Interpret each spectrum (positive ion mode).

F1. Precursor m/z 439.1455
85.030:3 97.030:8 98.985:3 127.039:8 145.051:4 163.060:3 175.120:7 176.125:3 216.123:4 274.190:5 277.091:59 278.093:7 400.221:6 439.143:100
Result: Likely formula C15H28O13 ([M+Na]+, ion C15H28NaO13+). Retention 0.3 min.
Assigned peaks: 439.143 C15H28NaO13+ (precursor); 277.091 C9H18NaO8+; 127.039 C6H7O3+

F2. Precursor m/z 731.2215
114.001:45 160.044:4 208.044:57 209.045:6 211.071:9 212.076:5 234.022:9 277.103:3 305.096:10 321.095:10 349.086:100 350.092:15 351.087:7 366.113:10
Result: Ion formula C32H39N6O10S2+; adduct and structure open. Retention 2.0 min.
Structure candidates, most likely first: 0.30 Amoxicillin, CC1(C)SC2C(NC(=O)C(N)c3ccc(O)cc3)C(=O)N2C1C(=O)O as [2M+H]+; 0.05 CC1(C)SC(C(NC(=O)C(N)c2ccc(O)cc2)C(=O)NC(C(=O)NC2C(=O)N3C2SC(C)(C)C3C(=O)O)c2ccc(O)cc2)NC1C(=O)O as [M+H]+; 0.65 not listed
Assigned peaks: 208.044 C10H10NO2S+; 114.001 C4H4NOS+

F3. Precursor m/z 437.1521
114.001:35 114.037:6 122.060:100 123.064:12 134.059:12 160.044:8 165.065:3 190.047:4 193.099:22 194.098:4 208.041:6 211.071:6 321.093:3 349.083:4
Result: Likely formula C19H24N4O6S ([M+H]+, ion C19H25N4O6S+). Class: Peptidomimetics. Retention 2.8 min.
Structure candidates for C19H24N4O6S [M+H]+, most likely first: 0.21 CC(N)C(=O)NC(C(=O)NC1C(=O)N2C1SC(C)(C)C2C(=O)O)c1ccc(O)cc1 (in silico); 0.79 not listed
Assigned peaks: 211.071 C9H11N2O4+; 193.099 C10H13N2O2+; 190.047 C5H8N3O5+; 160.044 C6H10NO2S+; 134.059 C6H6N4+•; 122.060 C7H8NO+; 114.037 C5H8NS+; 114.001 C4H4NOS+

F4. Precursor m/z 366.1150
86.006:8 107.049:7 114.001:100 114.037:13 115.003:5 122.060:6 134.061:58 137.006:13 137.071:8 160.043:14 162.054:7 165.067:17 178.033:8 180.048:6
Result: [M+H]+ of Amoxicillin (C16H19N3O5S); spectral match. CC1(C)SC2C(NC(=O)C(N)c3ccc(O)cc3)C(=O)N2C1C(=O)O. Retention 2.0 min.
Assigned peaks: 180.048 C9H10NOS+; 178.033 C9H8NOS+; 165.067 C8H9N2O2+ from *NC(=O)C(N)c1ccc(O)cc1; 160.043 C6H10NO2S+; 137.071 C7H9N2O+; 137.006 C7H5OS+; 134.061 C8H8NO+; 122.060 C7H8NO+ from *C(N)c1ccc(O)cc1; 114.037 C5H8NS+; 114.001 C4H4NOS+; 107.049 C7H7O+; 86.006 C3H4NS+

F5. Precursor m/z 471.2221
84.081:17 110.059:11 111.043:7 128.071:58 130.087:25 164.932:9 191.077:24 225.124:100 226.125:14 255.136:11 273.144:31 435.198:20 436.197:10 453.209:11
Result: Ion formula C18H35N2O12+; adduct and structure open. Retention 0.2 min.
Assigned peaks: 453.209 C18H33N2O11+; 435.198 C18H31N2O10+; 255.136 C12H19N2O4+; 225.124 C11H17N2O3+; 130.087 C6H12NO2+; 128.071 C6H10NO2+; 84.081 C5H10N+

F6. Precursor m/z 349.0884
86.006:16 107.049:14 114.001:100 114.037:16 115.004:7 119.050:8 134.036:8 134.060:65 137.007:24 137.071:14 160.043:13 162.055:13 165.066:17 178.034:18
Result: Likely formula C16H16N2O5S ([M+H]+, ion C16H17N2O5S+). Retention 2.0 min.
Assigned peaks: 178.034 C9H8NOS+; 165.066 C8H9N2O2+; 162.055 C9H8NO2+; 160.043 C6H10NO2S+; 137.071 C7H9N2O+; 137.007 C7H5OS+; 134.060 C8H8NO+; 119.050 C8H7O+; 114.037 C5H8NS+; 114.001 C4H4NOS+; 107.049 C7H7O+; 86.006 C3H4NS+

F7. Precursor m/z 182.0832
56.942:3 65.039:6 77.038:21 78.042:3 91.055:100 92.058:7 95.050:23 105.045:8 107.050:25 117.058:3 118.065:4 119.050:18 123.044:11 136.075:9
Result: Ion formula C9H12NO3+; adduct and structure open. Retention 0.5 min.
Assigned peaks: 123.044 C7H7O2+; 119.050 C8H7O+; 107.050 C7H7O+; 95.050 C6H7O+; 91.055 C7H7+; 77.038 C6H5+; 65.039 C5H5+

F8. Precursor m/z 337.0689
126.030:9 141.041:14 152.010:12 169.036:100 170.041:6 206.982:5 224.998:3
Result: Ion formula C10H9N8O6+; adduct and structure open. Retention 0.4 min.
Assigned peaks: 169.036 C5H5N4O3+; 126.030 C4H4N3O2+

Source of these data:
Sample origin: Homo sapiens
Acquired on: maXis
Clinical group: Crohn's disease
Material: feces
Title: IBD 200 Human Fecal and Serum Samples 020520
